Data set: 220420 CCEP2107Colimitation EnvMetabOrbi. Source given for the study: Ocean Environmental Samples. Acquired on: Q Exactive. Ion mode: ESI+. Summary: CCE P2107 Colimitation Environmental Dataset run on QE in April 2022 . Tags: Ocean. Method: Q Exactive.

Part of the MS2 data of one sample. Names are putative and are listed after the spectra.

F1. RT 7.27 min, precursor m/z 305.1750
m/z 107.0856[11] <C8H11+>, 109.0650[15] <C7H9O+>, 151.0755[11] <C9H11O2+>, 159.1170[9] <C12H15+>, 173.0963[53] <C12H13O+>, 187.1120[10] <C13H15O+>, 201.1276[9] <C14H17O+>, 205.1225[9] <C13H17O2+>, 227.1432[10] <C16H19O+ (loss of C2H6O3)>, 229.1225[8] <C15H17O2+ (loss of C3H8O2)>, 245.1538[26] <C16H21O2+ (loss of C2H4O2)>, 247.1331[12] <C15H19O3+ (loss of C3H6O)>, 259.1689[13] <C17H23O2+ (loss of CH2O2)>, 263.1646[15] <C16H23O3+ (loss of C2H2O)>, 269.1530[8] <C18H21O2+ (loss of 2 H2O)>, 277.1801[8] <C17H25O3+ (loss of CO)>, 287.1643[46] <C18H23O3+ (loss of H2O)>, 305.1743[100] <C18H25O4+ precursor>.
F2. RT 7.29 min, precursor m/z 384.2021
m/z 229.1229[27], 243.1381[27] <C16H19O2+>, 261.1486[24] <C16H21O3+>, 271.1333[28] <C17H19O3+>, 275.1643[22] <C17H23O3+>, 285.1490[25] <C18H21O3+ (loss of CH9NO4)>, 289.1435[38] <C17H21O4+ (loss of C2H9NO3)>, 303.1593[54] <C18H23O4+ (loss of CH7NO3)>, 303.1954[21], 307.1545[64] <C17H23O5+ (loss of C2H7NO2)>, 317.1389[30] <C18H21O5+ (loss of CH9NO2)>, 321.1699[63] <C18H25O5+ (loss of CH5NO2)>, 331.1539[51] <C19H23O5+ (loss of 2 H2O + NH3)>, 331.1910[38], 335.1489[41] <C18H23O6+ (loss of CH7NO)>, 349.1646[100] <C19H25O6+ (loss of H2O + NH3)>, 349.2021[49], 367.1753[78] <C19H27O7+ (loss of NH3)>.
F3. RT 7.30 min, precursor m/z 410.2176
m/z 215.1671[19] <C15H21N+•>, 255.1382[20], 269.1538[22] <C18H21O2+>, 283.1696[20] <C19H23O2+>, 297.1488[24] <C19H21O3+>, 311.1639[22] <C20H23O3+ (loss of CH9NO4)>, 315.1592[37] <C19H23O4+ (loss of C2H9NO3)>, 329.1752[46] <C20H25O4+ (loss of CH7NO3)>, 333.1701[26] <C19H25O5+ (loss of C2H7NO2)>, 343.1545[27] <C20H23O5+ (loss of CH9NO2)>, 347.1861[44] <C20H27O5+ (loss of CH5NO2)>, 357.1699[40] <C21H25O5+ (loss of 2 H2O + NH3)>, 361.1651[29] <C20H25O6+ (loss of CH7NO)>, 375.1419[22], 375.1804[100] <C21H27O6+ (loss of H2O + NH3)>, 393.1516[29], 393.1917[73] <C21H29O7+ (loss of NH3)>, 410.2229[18].
F4. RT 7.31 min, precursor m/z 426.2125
m/z 271.1348[24], 285.1488[36] <C18H21O3+>, 299.1639[25] <C19H23O3+>, 303.1594[29] <C18H23O4+>, 313.1436[39] <C19H21O4+>, 327.1591[25] <C20H23O4+ (loss of CH9NO4)>, 327.1959[23], 331.1542[47] <C19H23O5+ (loss of C2H9NO3)>, 345.1696[60] <C20H25O5+ (loss of CH7NO3)>, 349.1646[36] <C19H25O6+ (loss of C2H7NO2)>, 359.1486[36] <C20H23O6+ (loss of CH9NO2)>, 363.1806[38] <C20H27O6+ (loss of CH5NO2)>, 373.1644[49] <C21H25O6+ (loss of 2 H2O + NH3)>, 373.2023[30], 377.1591[59] <C20H25O7+ (loss of CH7NO)>, 391.1748[100] <C21H27O7+ (loss of H2O + NH3)>, 391.2141[40], 409.1843[65].
F5. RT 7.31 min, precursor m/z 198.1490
m/z 79.0545[12] <C6H7+>, 81.0701[17] <C6H9+>, 93.0700[27] <C7H9+>, 95.0856[15] <C7H11+>, 97.0650[22] <C6H9O+>, 100.0758[13] <C5H10NO+ (loss of C6H10O)>, 107.0856[29] <C8H11+ (loss of C3H9NO2)>, 109.1013[9] <C8H13+ (loss of C3H7NO2)>, 111.0806[10] <C7H11O+ (loss of C4H9NO)>, 111.1171[10] <C8H15+ (loss of C3H5NO2)>, 114.0915[9] <C6H12NO+ (loss of C5H8O)>, 135.1169[92] <C10H15+ (loss of CH5NO2)>, 152.1436[79] <C10H18N+ (loss of CH2O2)>, 153.1275[39] <C10H17O+ (loss of CH3NO)>, 163.1118[11] <C11H15O+ (loss of H2O + NH3)>, 170.1542[17] <C10H20NO+ (loss of CO)>, 180.1382[22] <C11H18NO+ (loss of H2O)>, 198.1490[100] <C11H20NO2+ precursor>.
F6. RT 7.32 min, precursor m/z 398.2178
m/z 229.1234[23], 257.1540[29] <C17H21O2+>, 285.1486[39] <C18H21O3+>, 289.1438[23] <C17H21O4+>, 299.1642[31] <C19H23O3+ (loss of CH9NO4)>, 303.1593[44] <C18H23O4+ (loss of C2H9NO3)>, 317.1382[23] <C18H21O5+ (loss of C2H11NO2)>, 317.1754[60] <C19H25O4+ (loss of CH7NO3)>, 321.1698[36] <C18H25O5+ (loss of C2H7NO2)>, 331.1543[37] <C19H23O5+ (loss of CH9NO2)>, 335.1480[27], 335.1859[59] <C19H27O5+ (loss of CH5NO2)>, 345.1699[59] <C20H25O5+ (loss of 2 H2O + NH3)>, 349.1653[39] <C19H25O6+ (loss of CH7NO)>, 363.1423[34], 363.1806[100] <C20H27O6+ (loss of H2O + NH3)>, 381.1518[30], 381.1912[62] <C20H29O7+ (loss of NH3)>.
F7. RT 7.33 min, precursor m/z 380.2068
m/z 243.1384[13] <C16H19O2+>, 253.1590[12] <C18H21O+>, 257.1541[18] <C17H21O2+>, 267.1378[12] <C18H19O2+>, 271.1697[22] <C18H23O2+>, 281.1537[16] <C19H21O2+ (loss of CH9NO4)>, 285.1487[24] <C18H21O3+ (loss of C2H9NO3)>, 299.1645[43] <C19H23O3+ (loss of CH7NO3)>, 303.1595[21] <C18H23O4+ (loss of C2H7NO2)>, 317.1386[14] <C18H21O5+ (loss of C2H9NO)>, 317.1751[52] <C19H25O4+ (loss of CH5NO2)>, 327.1599[38] <C20H23O4+ (loss of 2 H2O + NH3)>, 331.1548[23] <C19H23O5+ (loss of CH7NO)>, 345.1336[14], 345.1701[100] <C20H25O5+ (loss of H2O + NH3)>, 363.1425[22], 363.1808[91] <C20H27O6+ (loss of NH3)>, 380.2080[19] <C20H30NO6+ precursor>.
F8. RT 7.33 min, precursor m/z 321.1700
m/z 93.0700[38] <C7H9+>, 95.0492[34] <C6H7O+>, 95.0857[34] <C7H11+>, 97.0650[24] <C6H9O+>, 107.0856[28] <C8H11+>, 109.0650[29] <C7H9O+>, 111.0806[48] <C7H11O+>, 139.0755[100] <C8H11O2+>, 145.1012[23], 157.0862[46] <C8H13O3+>, 157.1012[24] <C12H13+>, 243.1381[35] <C16H19O2+ (loss of C2H6O3)>, 257.1540[43] <C17H21O2+ (loss of CH2O2 + H2O)>, 261.1487[38] <C16H21O3+ (loss of C2H4O2)>, 275.1645[41] <C17H23O3+ (loss of CH2O2)>, 285.1486[37] <C18H21O3+ (loss of 2 H2O)>, 303.1596[76] <C18H23O4+ (loss of H2O)>, 321.1700[99] <C18H25O5+ precursor>.
F9. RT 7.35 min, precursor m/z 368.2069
m/z 185.1328[15] <C14H17+>, 231.1384[23] <C15H19O2+>, 241.1591[16] <C17H21O+>, 245.1538[20] <C16H21O2+>, 259.1696[38] <C17H23O2+>, 269.1538[18] <C18H21O2+ (loss of CH9NO4)>, 273.1488[32] <C17H21O3+ (loss of C2H9NO3)>, 287.1645[58] <C18H23O3+ (loss of CH7NO3)>, 291.1591[20] <C17H23O4+ (loss of C2H7NO2)>, 301.1438[17] <C18H21O4+ (loss of CH9NO2)>, 305.1390[18] <C17H21O5+ (loss of C2H9NO)>, 305.1752[56] <C18H25O4+ (loss of CH5NO2)>, 315.1595[45] <C19H23O4+ (loss of 2 H2O + NH3)>, 319.1544[23] <C18H23O5+ (loss of CH7NO)>, 333.1332[16], 333.1699[100] <C19H25O5+ (loss of H2O + NH3)>, 351.1430[22], 351.1808[75] <C19H27O6+ (loss of NH3)>.
F10. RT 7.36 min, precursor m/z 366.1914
m/z 101.0599[31] <C5H9O2+>, 140.0377[54], 229.1230[16] <C15H17O2+>, 243.1383[20] <C16H19O2+>, 257.1539[21] <C17H21O2+>, 271.1327[21] <C17H19O3+ (loss of C2H9NO3)>, 285.1486[40] <C18H21O3+ (loss of CH7NO3)>, 285.1844[17], 289.1436[19] <C17H21O4+ (loss of C2H7NO2)>, 303.1590[58] <C18H23O4+ (loss of CH5NO2)>, 313.1432[25] <C19H21O4+ (loss of 2 H2O + NH3)>, 313.1801[23], 317.1386[16] <C18H21O5+ (loss of CH7NO)>, 331.1539[94] <C19H23O5+ (loss of H2O + NH3)>, 331.1906[41], 349.1646[100] <C19H25O6+ (loss of NH3)>, 349.2019[37], 366.1944[26] <C19H28NO6+ precursor>.
F11. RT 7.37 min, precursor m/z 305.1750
m/z 109.0651[16] <C7H9O+>, 121.0650[19] <C8H9O+>, 151.0755[15] <C9H11O2+>, 159.1171[15] <C12H15+>, 173.0963[43] <C12H13O+>, 185.0964[15] <C13H13O+>, 201.1277[38] <C14H17O+>, 205.1228[15] <C13H17O2+>, 227.1431[15] <C16H19O+ (loss of C2H6O3)>, 229.1228[26] <C15H17O2+ (loss of C3H8O2)>, 245.1174[13] <C15H17O3+ (loss of C3H8O)>, 245.1538[33] <C16H21O2+ (loss of C2H4O2)>, 247.1333[27] <C15H19O3+ (loss of C3H6O)>, 259.1696[20] <C17H23O2+ (loss of CH2O2)>, 269.1536[14] <C18H21O2+ (loss of 2 H2O)>, 273.0876[49], 287.1641[60] <C18H23O3+ (loss of H2O)>, 305.1752[100] <C18H25O4+ precursor>.
F12. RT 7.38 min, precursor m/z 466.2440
m/z 81.0701[20] <C6H9+>, 109.0649[25] <C7H9O+>, 111.0442[17] <C6H7O2+>, 119.0857[13] <C9H11+>, 137.0599[92] <C8H9O2+>, 155.0705[100] <C8H11O3+>, 169.0861[22] <C9H13O3+>, 187.0965[23] <C9H15O4+>, 353.1751[15] <C22H25O4+>, 367.1908[17] <C23H27O4+ (loss of CH9NO4)>, 371.1861[13] <C22H27O5+ (loss of C2H9NO3)>, 385.2027[21], 403.2187[15], 413.1951[23], 431.1520[12], 431.2100[32], 448.2728[25], 449.2271[22].
F13. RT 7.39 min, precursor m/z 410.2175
m/z 269.1541[29] <C18H21O2+>, 287.1643[21] <C18H23O3+>, 297.1490[32] <C19H21O3+>, 301.1437[20] <C18H21O4+>, 311.1643[25] <C20H23O3+ (loss of CH9NO4)>, 315.1594[33] <C19H23O4+ (loss of C2H9NO3)>, 329.1751[45] <C20H25O4+ (loss of CH7NO3)>, 333.1700[28] <C19H25O5+ (loss of C2H7NO2)>, 343.1546[32] <C20H23O5+ (loss of CH9NO2)>, 347.1484[21] <C19H23O6+ (loss of C2H9NO)>, 347.1858[47] <C20H27O5+ (loss of CH5NO2)>, 357.1698[50] <C21H25O5+ (loss of 2 H2O + NH3)>, 357.2070[20], 361.1649[34] <C20H25O6+ (loss of CH7NO)>, 375.1418[26], 375.1807[100] <C21H27O6+ (loss of H2O + NH3)>, 393.1523[26], 393.1916[79] <C21H29O7+ (loss of NH3)>.
F14. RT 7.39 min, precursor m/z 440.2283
m/z 107.0857[27] <C8H11+>, 109.0650[23] <C7H9O+>, 285.1488[25], 299.1644[29] <C19H23O3+>, 317.1754[27] <C19H25O4+>, 327.1594[39] <C20H23O4+>, 341.1752[34] <C21H25O4+ (loss of CH9NO4)>, 345.1703[51] <C20H25O5+ (loss of C2H9NO3)>, 359.1857[59] <C21H27O5+ (loss of CH7NO3)>, 363.1814[26] <C20H27O6+ (loss of C2H7NO2)>, 373.1651[33] <C21H25O6+ (loss of CH9NO2)>, 377.1991[39], 387.1804[68] <C22H27O6+ (loss of 2 H2O + NH3)>, 391.1768[43], 405.1501[30], 405.1915[100] <C22H29O7+ (loss of H2O + NH3)>, 423.1598[24], 423.2087[43].
F15. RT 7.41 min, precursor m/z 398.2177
m/z 199.1806[51], 200.1842[45], 243.1383[22], 257.1539[25] <C17H21O2+>, 285.1488[34] <C18H21O3+>, 299.1646[30] <C19H23O3+ (loss of CH9NO4)>, 303.1594[46] <C18H23O4+ (loss of C2H9NO3)>, 317.1751[46] <C19H25O4+ (loss of CH7NO3)>, 321.1698[38] <C18H25O5+ (loss of C2H7NO2)>, 331.1543[33] <C19H23O5+ (loss of CH9NO2)>, 335.1489[24] <C18H23O6+ (loss of C2H9NO)>, 335.1860[46] <C19H27O5+ (loss of CH5NO2)>, 345.1699[56] <C20H25O5+ (loss of 2 H2O + NH3)>, 349.1650[37] <C19H25O6+ (loss of CH7NO)>, 363.1423[29], 363.1806[100] <C20H27O6+ (loss of H2O + NH3)>, 381.1529[29], 381.1912[55] <C20H29O7+ (loss of NH3)>.
F16. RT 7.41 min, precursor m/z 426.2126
m/z 107.0857[25] <C8H11+>, 119.0858[27] <C9H11+>, 285.1486[37] <C18H21O3+>, 299.1648[28] <C19H23O3+>, 313.1434[39] <C19H21O4+>, 327.1590[26] <C20H23O4+ (loss of CH9NO4)>, 331.1542[45] <C19H23O5+ (loss of C2H9NO3)>, 345.1695[54] <C20H25O5+ (loss of CH7NO3)>, 345.2069[31], 349.1649[30] <C19H25O6+ (loss of C2H7NO2)>, 359.1489[47] <C20H23O6+ (loss of CH9NO2)>, 363.1804[48] <C20H27O6+ (loss of CH5NO2)>, 373.1642[41] <C21H25O6+ (loss of 2 H2O + NH3)>, 373.2015[40], 377.1595[48] <C20H25O7+ (loss of CH7NO)>, 391.1747[100] <C21H27O7+ (loss of H2O + NH3)>, 391.2141[35], 409.1859[62] <C21H29O8+ (loss of NH3)>.
F17. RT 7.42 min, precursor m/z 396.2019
m/z 255.1385[24] <C17H19O2+>, 269.1543[20] <C18H21O2+>, 273.1491[21] <C17H21O3+>, 283.1337[19] <C18H19O3+>, 287.1651[22] <C18H23O3+>, 301.1442[37] <C18H21O4+ (loss of C2H9NO3)>, 315.1597[43] <C19H23O4+ (loss of CH7NO3)>, 315.1961[24], 319.1548[41] <C18H23O5+ (loss of C2H7NO2)>, 329.1389[21] <C19H21O5+ (loss of CH9NO2)>, 333.1706[53] <C19H25O5+ (loss of CH5NO2)>, 343.1548[34] <C20H23O5+ (loss of 2 H2O + NH3)>, 343.1917[29], 347.1497[29] <C19H23O6+ (loss of CH7NO)>, 361.1650[100] <C20H25O6+ (loss of H2O + NH3)>, 361.2030[44], 379.1760[78] <C20H27O7+ (loss of NH3)>, 379.2144[25].
F18. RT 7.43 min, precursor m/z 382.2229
m/z 259.1694[19] <C17H23O2+>, 269.1541[18] <C18H21O2+>, 273.1852[20] <C18H25O2+>, 283.1697[23] <C19H23O2+ (loss of CH9NO4)>, 287.1281[20] <C17H19O4+ (loss of C3H13NO2)>, 287.1642[24] <C18H23O3+ (loss of C2H9NO3)>, 301.1440[21] <C18H21O4+ (loss of C2H11NO2)>, 301.1801[51] <C19H25O3+ (loss of CH7NO3)>, 305.1385[23] <C17H21O5+ (loss of C3H11NO)>, 305.1751[20] <C18H25O4+ (loss of C2H7NO2)>, 319.1540[35] <C18H23O5+ (loss of C2H9NO)>, 319.1908[34] <C19H27O4+ (loss of CH5NO2)>, 329.1753[57] <C20H25O4+ (loss of 2 H2O + NH3)>, 333.1331[20], 347.1482[55], 347.1861[100] <C20H27O5+ (loss of H2O + NH3)>, 365.1589[51], 365.1970[69] <C20H29O6+ (loss of NH3)>.
F19. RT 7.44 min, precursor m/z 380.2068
m/z 147.1046[40], 171.1172[15] <C13H15+>, 243.1382[16] <C16H19O2+>, 257.1538[22] <C17H21O2+>, 271.1696[26] <C18H23O2+>, 281.1539[17] <C19H21O2+ (loss of CH9NO4)>, 285.1490[26] <C18H21O3+ (loss of C2H9NO3)>, 286.2168[48], 299.1647[45] <C19H23O3+ (loss of CH7NO3)>, 303.1597[23] <C18H23O4+ (loss of C2H7NO2)>, 317.1743[56] <C19H25O4+ (loss of CH5NO2)>, 327.1599[42] <C20H23O4+ (loss of 2 H2O + NH3)>, 331.1547[14] <C19H23O5+ (loss of CH7NO)>, 345.1329[15], 345.1699[100] <C20H25O5+ (loss of H2O + NH3)>, 363.1427[27], 363.1812[99] <C20H27O6+ (loss of NH3)>, 380.2112[18] <C20H30NO6+ precursor>.
F20. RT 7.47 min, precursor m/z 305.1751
m/z 119.0857[9] <C9H11+>, 151.0756[9] <C9H11O2+>, 157.1014[12] <C12H13+>, 159.1170[11] <C12H15+>, 161.0964[9] <C11H13O+>, 171.1171[11] <C13H15+>, 199.1120[11] <C14H15O+>, 199.1486[11], 201.1278[11] <C14H17O+>, 203.1070[10] <C13H15O2+>, 227.1433[11] <C16H19O+ (loss of C2H6O3)>, 241.1590[12] <C17H21O+ (loss of CH2O2 + H2O)>, 245.1174[9] <C15H17O3+ (loss of C3H8O)>, 245.1542[14] <C16H21O2+ (loss of C2H4O2)>, 259.1689[51] <C17H23O2+ (loss of CH2O2)>, 269.1532[12] <C18H21O2+ (loss of 2 H2O)>, 287.1644[41] <C18H23O3+ (loss of H2O)>, 305.1743[100] <C18H25O4+ precursor>.

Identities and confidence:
F1 (305.1750): Ion formula C18H25O4+; adduct and structure open.
F2 (384.2021): Likely formula C19H26O7 ([M+NH4]+, ion C19H30NO7+).
F3 (410.2176): Likely formula C21H28O7 ([M+NH4]+, ion C21H32NO7+).
F4 (426.2125): Likely formula C21H28O8 ([M+NH4]+, ion C21H32NO8+). (p = 0.98)
F5 (198.1490): Ion formula C11H20NO2+; adduct and structure open.
F6 (398.2178): Likely formula C20H28O7 ([M+NH4]+, ion C20H32NO7+). (p = 0.98)
F7 (380.2068): Likely formula C20H26O6 ([M+NH4]+, ion C20H30NO6+). (p = 0.98)
F8 (321.1700): Ion formula C18H25O5+; adduct and structure open.
F9 (368.2069): Likely formula C19H26O6 ([M+NH4]+, ion C19H30NO6+). (p = 0.98)
F10 (366.1914): Likely formula C19H24O6 ([M+NH4]+, ion C19H28NO6+).
F11 (305.1750): Ion formula C18H25O4+; adduct and structure open. (p = 1.00)
F12 (466.2440): Likely formula C24H32O8 ([M+NH4]+, ion C24H36NO8+). (p = 0.97)
F13 (410.2175): Likely formula C21H28O7 ([M+NH4]+, ion C21H32NO7+).
F14 (440.2283): Likely formula C22H30O8 ([M+NH4]+, ion C22H34NO8+). (p = 0.98)
F15 (398.2177): Likely formula C20H28O7 ([M+NH4]+, ion C20H32NO7+). (p = 0.95)
F16 (426.2126): Likely formula C21H28O8 ([M+NH4]+, ion C21H32NO8+).
F17 (396.2019): Likely formula C20H26O7 ([M+NH4]+, ion C20H30NO7+).
F18 (382.2229): Likely formula C20H28O6 ([M+NH4]+, ion C20H32NO6+).
F19 (380.2068): Ion formula C20H30NO6+; adduct and structure open. (p = 1.00)
F20 (305.1751): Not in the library, but it fragments like parthenolide (C=C1C(=O)OC2C1CCC(C)=CCCC1(C)OC21) offset by +56.0262 = +C3H4O. That gives C18H24O4 ([M+H]+). The scaffold is a hypothesis. Possibly an in-source product of F18.
